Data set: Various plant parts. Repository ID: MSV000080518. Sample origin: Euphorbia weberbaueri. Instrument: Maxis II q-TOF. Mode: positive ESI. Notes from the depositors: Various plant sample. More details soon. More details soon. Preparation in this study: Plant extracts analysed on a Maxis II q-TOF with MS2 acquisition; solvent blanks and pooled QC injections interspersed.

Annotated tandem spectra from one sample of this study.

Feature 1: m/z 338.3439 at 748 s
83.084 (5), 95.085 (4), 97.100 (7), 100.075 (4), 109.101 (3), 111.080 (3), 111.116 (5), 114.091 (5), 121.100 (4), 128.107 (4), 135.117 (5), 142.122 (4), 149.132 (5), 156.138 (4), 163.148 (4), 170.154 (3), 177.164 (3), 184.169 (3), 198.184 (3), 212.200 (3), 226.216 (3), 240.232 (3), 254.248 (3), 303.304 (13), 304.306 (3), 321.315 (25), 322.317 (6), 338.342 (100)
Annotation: Composition C22H44NO+; not identified further. Likely class: Fatty Acyls.
Fragment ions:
83.084: C6H11+
95.085: C7H11+
97.100: C7H13+
100.075: C5H10NO+
109.101: C8H13+
111.080: C7H11O+
111.116: C8H15+
114.091: C6H12NO+
121.100: C9H13+
128.107: C7H14NO+
135.117: C10H15+
142.122: C8H16NO+
149.132: C11H17+
156.138: C9H18NO+
163.148: C12H19+
170.154: C10H20NO+
177.164: C13H21+
184.169: C11H22NO+
198.184: C12H24NO+
212.200: C13H26NO+
226.216: C14H28NO+
240.232: C15H30NO+
254.248: C16H32NO+
303.304: C22H39+
321.315: C22H41O+
338.342: C22H44NO+ (precursor)

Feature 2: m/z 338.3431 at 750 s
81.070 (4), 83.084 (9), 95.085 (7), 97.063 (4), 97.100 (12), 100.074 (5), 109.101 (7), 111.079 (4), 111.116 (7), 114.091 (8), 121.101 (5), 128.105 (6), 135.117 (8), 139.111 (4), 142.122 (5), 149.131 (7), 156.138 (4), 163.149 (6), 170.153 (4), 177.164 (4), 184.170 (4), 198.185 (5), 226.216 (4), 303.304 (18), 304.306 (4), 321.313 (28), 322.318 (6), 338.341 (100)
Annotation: Likely formula C22H43NO ([M+H]+, ion C22H44NO+). Likely class: Fatty Acyls.
Fragment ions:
81.070: C6H9+
83.084: C6H11+
95.085: C7H11+
97.063: C6H9O+
97.100: C7H13+
100.074: C5H10NO+
109.101: C8H13+
111.079: C7H11O+
111.116: C8H15+
114.091: C6H12NO+
121.101: C9H13+
128.105: C7H14NO+
135.117: C10H15+
139.111: C9H15O+
142.122: C8H16NO+
149.131: C11H17+
156.138: C9H18NO+
163.149: C12H19+
170.153: C10H20NO+
177.164: C13H21+
184.170: C11H22NO+
198.185: C12H24NO+
226.216: C14H28NO+
303.304: C22H39+
321.313: C22H41O+
338.341: C22H44NO+ (precursor)

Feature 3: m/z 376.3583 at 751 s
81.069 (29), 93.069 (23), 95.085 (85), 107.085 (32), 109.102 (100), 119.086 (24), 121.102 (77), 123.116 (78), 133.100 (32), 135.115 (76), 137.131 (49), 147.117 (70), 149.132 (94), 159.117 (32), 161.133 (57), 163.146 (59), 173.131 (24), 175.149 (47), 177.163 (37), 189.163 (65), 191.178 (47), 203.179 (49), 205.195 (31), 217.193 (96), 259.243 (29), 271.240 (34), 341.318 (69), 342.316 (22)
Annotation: Composition C25H46NO+; not identified further. Likely class: Prenol lipids.
Fragment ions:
81.069: C6H9+
93.069: C7H9+
95.085: C7H11+
107.085: C8H11+
109.102: C8H13+
119.086: C9H11+
121.102: C9H13+
123.116: C9H15+
133.100: C10H13+
135.115: C10H15+
137.131: C10H17+
147.117: C11H15+
149.132: C11H17+
159.117: C12H15+
161.133: C12H17+
163.146: C12H19+
173.131: C13H17+
175.149: C13H19+
177.163: C13H21+
189.163: C14H21+
191.178: C14H23+
203.179: C15H23+
205.195: C15H25+
217.193: C16H25+
259.243: C19H31+
341.318: C25H41+
342.316: C24H40N+

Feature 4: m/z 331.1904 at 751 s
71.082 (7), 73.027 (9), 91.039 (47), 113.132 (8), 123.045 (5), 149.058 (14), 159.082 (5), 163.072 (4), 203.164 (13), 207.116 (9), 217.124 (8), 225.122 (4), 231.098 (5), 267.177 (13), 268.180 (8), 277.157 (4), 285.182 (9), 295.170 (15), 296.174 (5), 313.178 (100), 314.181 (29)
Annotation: Composition C20H27O4+; not identified further.
Fragment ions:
73.027: C3H5O2+
91.039: C3H7O3+
113.132: C8H17+
123.045: C7H7O2+
149.058: C9H9O2+
159.082: C11H11O+
217.124: C14H17O2+
231.098: C14H15O3+
267.177: C19H23O+
277.157: C20H21O+
285.182: C19H25O2+
295.170: C20H23O2+
313.178: C20H25O3+

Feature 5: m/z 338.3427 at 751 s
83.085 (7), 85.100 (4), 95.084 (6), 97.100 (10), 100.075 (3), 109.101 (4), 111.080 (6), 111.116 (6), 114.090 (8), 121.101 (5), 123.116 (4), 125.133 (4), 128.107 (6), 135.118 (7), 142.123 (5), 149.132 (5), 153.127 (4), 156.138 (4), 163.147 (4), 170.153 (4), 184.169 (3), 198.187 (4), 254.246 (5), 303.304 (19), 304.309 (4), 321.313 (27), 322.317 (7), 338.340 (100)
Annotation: Likely formula C22H43NO ([M+H]+, ion C22H44NO+). Likely class: Fatty Acyls.
Fragment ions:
83.085: C6H11+
85.100: C6H13+
95.084: C7H11+
97.100: C7H13+
100.075: C5H10NO+
109.101: C8H13+
111.080: C7H11O+
111.116: C8H15+
114.090: C6H12NO+
121.101: C9H13+
123.116: C9H15+
125.133: C9H17+
128.107: C7H14NO+
135.118: C10H15+
142.123: C8H16NO+
149.132: C11H17+
153.127: C10H17O+
156.138: C9H18NO+
163.147: C12H19+
170.153: C10H20NO+
184.169: C11H22NO+
198.187: C12H24NO+
254.246: C16H32NO+
303.304: C22H39+
321.313: C22H41O+
338.340: C22H44NO+ (precursor)

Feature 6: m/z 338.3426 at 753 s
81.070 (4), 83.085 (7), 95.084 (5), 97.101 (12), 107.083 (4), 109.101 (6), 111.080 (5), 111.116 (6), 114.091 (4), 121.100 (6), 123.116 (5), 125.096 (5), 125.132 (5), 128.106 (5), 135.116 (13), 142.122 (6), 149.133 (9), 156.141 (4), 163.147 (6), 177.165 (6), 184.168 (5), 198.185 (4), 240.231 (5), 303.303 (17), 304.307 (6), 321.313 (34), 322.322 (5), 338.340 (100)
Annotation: Likely formula C22H43NO ([M+H]+, ion C22H44NO+). Likely class: Fatty Acyls.
Fragment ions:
81.070: C6H9+
83.085: C6H11+
95.084: C7H11+
97.101: C7H13+
109.101: C8H13+
111.080: C7H11O+
111.116: C8H15+
114.091: C6H12NO+
121.100: C9H13+
123.116: C9H15+
125.096: C8H13O+
125.132: C9H17+
128.106: C7H14NO+
135.116: C10H15+
142.122: C8H16NO+
149.133: C11H17+
163.147: C12H19+
177.165: C13H21+
184.168: C11H22NO+
198.185: C12H24NO+
240.231: C15H30NO+
303.303: C22H39+
321.313: C22H41O+
338.340: C22H44NO+ (precursor)

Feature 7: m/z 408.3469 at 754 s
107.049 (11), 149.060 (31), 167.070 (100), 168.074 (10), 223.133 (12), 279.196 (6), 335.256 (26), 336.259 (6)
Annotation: Composition C25H46NO3+; not identified further.
Fragment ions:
107.049: C7H7O+
149.060: C9H9O2+
167.070: C9H11O3+
223.133: C13H19O3+
279.196: C17H27O3+
335.256: C21H35O3+

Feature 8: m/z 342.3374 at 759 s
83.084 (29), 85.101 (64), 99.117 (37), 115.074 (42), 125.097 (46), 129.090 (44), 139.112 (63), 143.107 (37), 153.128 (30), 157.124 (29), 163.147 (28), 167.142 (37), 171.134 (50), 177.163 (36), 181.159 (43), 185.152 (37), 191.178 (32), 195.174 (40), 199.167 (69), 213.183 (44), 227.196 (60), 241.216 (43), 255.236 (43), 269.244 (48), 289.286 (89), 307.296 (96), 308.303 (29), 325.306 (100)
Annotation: Composition C21H44NO2+; not identified further.
Ranked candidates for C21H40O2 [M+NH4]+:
10-[(1R,2S)-2-octylcyclopropyl]decanoic acid, CCCCCCCCC1CC1CCCCCCCCCC(=O)O: 0.10
something else: 0.90
Fragment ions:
83.084: C6H11+
85.101: C6H13+
99.117: C7H15+
115.074: C6H11O2+
125.097: C8H13O+
129.090: C7H13O2+
139.112: C9H15O+
143.107: C8H15O2+
153.128: C10H17O+
157.124: C9H17O2+
163.147: C12H19+
167.142: C11H19O+
177.163: C13H21+
181.159: C12H21O+
185.152: C11H21O2+
199.167: C12H23O2+
213.183: C13H25O2+
241.216: C15H29O2+
269.244: C17H33O2+
289.286: C21H37+
307.296: C21H39O+
325.306: C21H41O2+

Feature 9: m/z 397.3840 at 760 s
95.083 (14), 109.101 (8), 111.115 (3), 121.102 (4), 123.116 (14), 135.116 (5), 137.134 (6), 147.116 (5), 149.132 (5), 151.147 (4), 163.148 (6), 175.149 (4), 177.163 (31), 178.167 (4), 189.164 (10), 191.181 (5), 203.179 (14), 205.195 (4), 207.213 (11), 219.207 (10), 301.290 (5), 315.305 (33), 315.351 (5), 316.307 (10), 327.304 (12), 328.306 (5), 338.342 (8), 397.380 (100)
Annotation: Composition C29H49+; not identified further.
Fragment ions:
109.101: C8H13+
111.115: C8H15+
121.102: C9H13+
123.116: C9H15+
135.116: C10H15+
147.116: C11H15+
149.132: C11H17+
151.147: C11H19+
163.148: C12H19+
175.149: C13H19+
177.163: C13H21+
189.164: C14H21+
191.181: C14H23+
203.179: C15H23+
205.195: C15H25+
301.290: C22H37+
315.305: C23H39+
327.304: C24H39+
397.380: C29H49+ (precursor)

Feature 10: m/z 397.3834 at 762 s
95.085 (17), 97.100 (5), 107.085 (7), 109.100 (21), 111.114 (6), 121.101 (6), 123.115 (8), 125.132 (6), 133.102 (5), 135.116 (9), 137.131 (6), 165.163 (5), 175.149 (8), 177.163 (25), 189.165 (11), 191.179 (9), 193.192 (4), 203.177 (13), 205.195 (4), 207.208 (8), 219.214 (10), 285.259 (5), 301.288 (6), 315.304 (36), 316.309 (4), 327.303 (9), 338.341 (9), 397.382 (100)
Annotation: Composition C29H49+; not identified further.
Fragment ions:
95.085: C7H11+
97.100: C7H13+
107.085: C8H11+
109.100: C8H13+
121.101: C9H13+
123.115: C9H15+
125.132: C9H17+
133.102: C10H13+
135.116: C10H15+
137.131: C10H17+
165.163: C12H21+
175.149: C13H19+
177.163: C13H21+
189.165: C14H21+
191.179: C14H23+
193.192: C14H25+
203.177: C15H23+
205.195: C15H25+
207.208: C15H27+
285.259: C21H33+
301.288: C22H37+
315.304: C23H39+
327.303: C24H39+
397.382: C29H49+ (precursor)

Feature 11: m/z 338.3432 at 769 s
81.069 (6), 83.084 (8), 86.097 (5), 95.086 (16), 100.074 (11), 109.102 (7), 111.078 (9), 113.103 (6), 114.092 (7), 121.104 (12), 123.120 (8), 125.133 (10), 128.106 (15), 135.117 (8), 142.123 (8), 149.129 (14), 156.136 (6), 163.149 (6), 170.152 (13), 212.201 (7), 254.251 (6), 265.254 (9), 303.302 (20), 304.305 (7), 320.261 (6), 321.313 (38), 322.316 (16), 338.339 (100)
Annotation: [M+H]+ of FA 22:1 amide, C22H43NO.
Fragment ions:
81.069: C6H9+
83.084: C6H11+
86.097: C5H12N+
95.086: C7H11+
100.074: C5H10NO+
109.102: C8H13+
111.078: C7H11O+
114.092: C6H12NO+
125.133: C9H17+
128.106: C7H14NO+
135.117: C10H15+
142.123: C8H16NO+
163.149: C12H19+
170.152: C10H20NO+
212.201: C13H26NO+
265.254: C18H33O+
303.302: C22H39+
321.313: C22H41O+
338.339: C22H44NO+ (precursor)

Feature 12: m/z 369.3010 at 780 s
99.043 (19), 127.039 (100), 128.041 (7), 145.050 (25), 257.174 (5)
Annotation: Likely formula C22H40O4 ([M+H]+, ion C22H41O4+). Likely class: Fatty Acyls.
Fragment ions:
99.043: C5H7O2+
127.039: C6H7O3+
145.050: C6H9O4+
257.174: C14H25O4+

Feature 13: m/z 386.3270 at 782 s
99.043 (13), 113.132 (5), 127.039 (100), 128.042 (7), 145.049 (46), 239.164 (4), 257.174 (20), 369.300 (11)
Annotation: Likely formula C22H40O4 ([M+NH4]+, ion C22H44NO4+). Likely class: Fatty Acyls.
Fragment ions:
99.043: C5H7O2+
113.132: C8H17+
127.039: C6H7O3+
145.049: C6H9O4+
257.174: C14H25O4+
369.300: C22H41O4+

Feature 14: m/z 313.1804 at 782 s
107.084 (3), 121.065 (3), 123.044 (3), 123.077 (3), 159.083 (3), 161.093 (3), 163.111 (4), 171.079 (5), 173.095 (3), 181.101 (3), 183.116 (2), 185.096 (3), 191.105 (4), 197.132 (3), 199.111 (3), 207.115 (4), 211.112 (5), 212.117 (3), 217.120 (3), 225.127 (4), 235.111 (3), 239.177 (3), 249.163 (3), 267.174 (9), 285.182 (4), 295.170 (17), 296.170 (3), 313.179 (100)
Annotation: Composition C20H25O3+; not identified further.
Fragment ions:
107.084: C8H11+
121.065: C8H9O+
123.044: C7H7O2+
163.111: C11H15O+
171.079: C12H11O+
173.095: C12H13O+
181.101: C14H13+
183.116: C14H15+
185.096: C13H13O+
191.105: C12H15O2+
197.132: C15H17+
199.111: C14H15O+
207.115: C16H15+
211.112: C15H15O+
217.120: C14H17O2+
225.127: C16H17O+
235.111: C17H15O+
239.177: C18H23+
249.163: C19H21+
267.174: C19H23O+
285.182: C19H25O2+
295.170: C20H23O2+
313.179: C20H25O3+ (precursor)

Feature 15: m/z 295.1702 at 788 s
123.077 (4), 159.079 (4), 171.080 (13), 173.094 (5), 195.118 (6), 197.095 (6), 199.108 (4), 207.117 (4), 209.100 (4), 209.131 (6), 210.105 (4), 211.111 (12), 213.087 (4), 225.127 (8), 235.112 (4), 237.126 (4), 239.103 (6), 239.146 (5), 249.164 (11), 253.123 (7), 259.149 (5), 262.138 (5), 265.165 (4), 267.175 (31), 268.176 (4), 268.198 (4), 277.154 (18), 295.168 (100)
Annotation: Composition C20H23O2+; not identified further.
Fragment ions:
159.079: C11H11O+
171.080: C12H11O+
173.094: C12H13O+
195.118: C15H15+
197.095: C14H13O+
207.117: C16H15+
209.131: C16H17+
211.111: C15H15O+
225.127: C16H17O+
235.112: C17H15O+
237.126: C17H17O+
239.103: C16H15O2+
249.164: C19H21+
253.123: C17H17O2+
259.149: C20H19+
267.175: C19H23O+
295.168: C20H23O2+ (precursor)

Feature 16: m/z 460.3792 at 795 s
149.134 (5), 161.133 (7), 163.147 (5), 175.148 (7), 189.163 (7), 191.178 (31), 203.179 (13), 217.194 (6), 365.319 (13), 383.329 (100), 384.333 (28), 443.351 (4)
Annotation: Likely formula C29H46O3 ([M+NH4]+, ion C29H50NO3+).
Fragment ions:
161.133: C12H17+
163.147: C12H19+
175.148: C13H19+
189.163: C14H21+
191.178: C14H23+
203.179: C15H23+
217.194: C16H25+
365.319: C27H41+
383.329: C27H43O+
443.351: C29H47O3+

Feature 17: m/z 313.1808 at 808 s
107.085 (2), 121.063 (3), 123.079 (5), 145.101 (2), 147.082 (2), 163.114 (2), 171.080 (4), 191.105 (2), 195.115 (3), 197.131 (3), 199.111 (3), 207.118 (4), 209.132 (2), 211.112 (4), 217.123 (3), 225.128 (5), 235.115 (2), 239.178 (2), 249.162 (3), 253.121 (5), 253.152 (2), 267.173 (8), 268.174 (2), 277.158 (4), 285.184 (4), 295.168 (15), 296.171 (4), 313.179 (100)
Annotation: Tentative composition C20H25O3+.
Fragment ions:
107.085: C8H11+
121.063: C8H9O+
123.079: C8H11O+
145.101: C11H13+
147.082: C10H11O+
171.080: C12H11O+
191.105: C12H15O2+
195.115: C15H15+
197.131: C15H17+
199.111: C14H15O+
207.118: C16H15+
209.132: C16H17+
211.112: C15H15O+
217.123: C14H17O2+
225.128: C16H17O+
239.178: C18H23+
249.162: C19H21+
253.121: C17H17O2+
267.173: C19H23O+
277.158: C20H21O+
285.184: C19H25O2+
295.168: C20H23O2+
313.179: C20H25O3+ (precursor)

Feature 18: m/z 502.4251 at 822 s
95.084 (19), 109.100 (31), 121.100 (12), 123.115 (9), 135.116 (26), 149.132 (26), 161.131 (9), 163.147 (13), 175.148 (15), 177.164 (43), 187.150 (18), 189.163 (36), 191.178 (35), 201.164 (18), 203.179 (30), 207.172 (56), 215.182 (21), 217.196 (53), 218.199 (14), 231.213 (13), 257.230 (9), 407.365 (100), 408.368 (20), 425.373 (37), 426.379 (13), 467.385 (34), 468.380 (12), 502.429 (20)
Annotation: Composition C32H56NO3+; not identified further.
Fragment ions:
95.084: C7H11+
109.100: C8H13+
121.100: C9H13+
123.115: C9H15+
135.116: C10H15+
149.132: C11H17+
161.131: C12H17+
163.147: C12H19+
175.148: C13H19+
177.164: C13H21+
187.150: C14H19+
189.163: C14H21+
191.178: C14H23+
201.164: C15H21+
203.179: C15H23+
207.172: C14H23O+
217.196: C16H25+
231.213: C17H27+
407.365: C30H47+
425.373: C30H49O+
467.385: C32H51O2+
468.380: C31H50NO2+
502.429: C32H56NO3+ (precursor)

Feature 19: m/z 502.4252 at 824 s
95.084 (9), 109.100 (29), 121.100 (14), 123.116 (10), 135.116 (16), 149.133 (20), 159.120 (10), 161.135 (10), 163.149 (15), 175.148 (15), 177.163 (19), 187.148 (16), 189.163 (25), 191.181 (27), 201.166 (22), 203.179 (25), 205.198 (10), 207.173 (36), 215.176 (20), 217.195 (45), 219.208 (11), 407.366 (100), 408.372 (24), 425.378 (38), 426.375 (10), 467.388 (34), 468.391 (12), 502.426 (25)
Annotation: Composition C32H56NO3+; not identified further.
Fragment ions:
95.084: C7H11+
109.100: C8H13+
121.100: C9H13+
123.116: C9H15+
135.116: C10H15+
149.133: C11H17+
163.149: C12H19+
175.148: C13H19+
177.163: C13H21+
187.148: C14H19+
189.163: C14H21+
191.181: C14H23+
203.179: C15H23+
207.173: C14H23O+
217.195: C16H25+
407.366: C30H47+
425.378: C30H49O+
426.375: C29H48NO+
467.388: C32H51O2+
502.426: C32H56NO3+ (precursor)

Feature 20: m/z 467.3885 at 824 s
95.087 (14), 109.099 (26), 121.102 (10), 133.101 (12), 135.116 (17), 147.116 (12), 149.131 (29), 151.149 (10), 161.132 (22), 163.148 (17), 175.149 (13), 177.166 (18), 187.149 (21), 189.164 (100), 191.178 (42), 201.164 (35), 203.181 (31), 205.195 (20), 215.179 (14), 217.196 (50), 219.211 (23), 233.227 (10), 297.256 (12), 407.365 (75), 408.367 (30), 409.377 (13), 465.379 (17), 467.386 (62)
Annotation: Composition C32H51O2+; not identified further. Likely class: Prenol lipids.
Fragment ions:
95.087: C7H11+
109.099: C8H13+
121.102: C9H13+
133.101: C10H13+
135.116: C10H15+
147.116: C11H15+
149.131: C11H17+
151.149: C11H19+
161.132: C12H17+
163.148: C12H19+
175.149: C13H19+
187.149: C14H19+
189.164: C14H21+
191.178: C14H23+
201.164: C15H21+
203.181: C15H23+
205.195: C15H25+
215.179: C16H23+
217.196: C16H25+
219.211: C16H27+
233.227: C17H29+
297.256: C22H33+
407.365: C30H47+
409.377: C30H49+

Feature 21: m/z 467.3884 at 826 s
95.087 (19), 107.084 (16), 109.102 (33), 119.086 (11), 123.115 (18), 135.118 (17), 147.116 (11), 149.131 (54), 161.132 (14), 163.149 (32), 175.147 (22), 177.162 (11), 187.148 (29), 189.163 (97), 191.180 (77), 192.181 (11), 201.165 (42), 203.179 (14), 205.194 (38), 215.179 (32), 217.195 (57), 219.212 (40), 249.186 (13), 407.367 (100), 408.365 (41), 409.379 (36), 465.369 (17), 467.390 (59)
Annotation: Composition C32H51O2+; not identified further. Likely class: Prenol lipids.
Fragment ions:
95.087: C7H11+
107.084: C8H11+
109.102: C8H13+
119.086: C9H11+
123.115: C9H15+
147.116: C11H15+
149.131: C11H17+
161.132: C12H17+
163.149: C12H19+
175.147: C13H19+
177.162: C13H21+
187.148: C14H19+
189.163: C14H21+
191.180: C14H23+
201.165: C15H21+
203.179: C15H23+
205.194: C15H25+
215.179: C16H23+
217.195: C16H25+
219.212: C16H27+
249.186: C16H25O2+
407.367: C30H47+
409.379: C30H49+
467.390: C32H51O2+ (precursor)

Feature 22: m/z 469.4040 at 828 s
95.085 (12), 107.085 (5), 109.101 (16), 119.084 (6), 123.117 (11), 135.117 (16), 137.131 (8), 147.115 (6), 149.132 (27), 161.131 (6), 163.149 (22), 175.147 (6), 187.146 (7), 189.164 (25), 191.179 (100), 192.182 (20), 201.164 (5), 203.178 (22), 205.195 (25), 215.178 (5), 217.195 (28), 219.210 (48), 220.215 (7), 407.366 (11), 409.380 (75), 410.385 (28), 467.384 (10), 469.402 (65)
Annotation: Composition C32H53O2+; not identified further. Likely class: Prenol lipids.
Fragment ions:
95.085: C7H11+
107.085: C8H11+
109.101: C8H13+
119.084: C9H11+
123.117: C9H15+
135.117: C10H15+
137.131: C10H17+
147.115: C11H15+
149.132: C11H17+
161.131: C12H17+
163.149: C12H19+
175.147: C13H19+
187.146: C14H19+
189.164: C14H21+
191.179: C14H23+
201.164: C15H21+
203.178: C15H23+
205.195: C15H25+
215.178: C16H23+
217.195: C16H25+
219.210: C16H27+
407.366: C30H47+
409.380: C30H49+
469.402: C32H53O2+ (precursor)
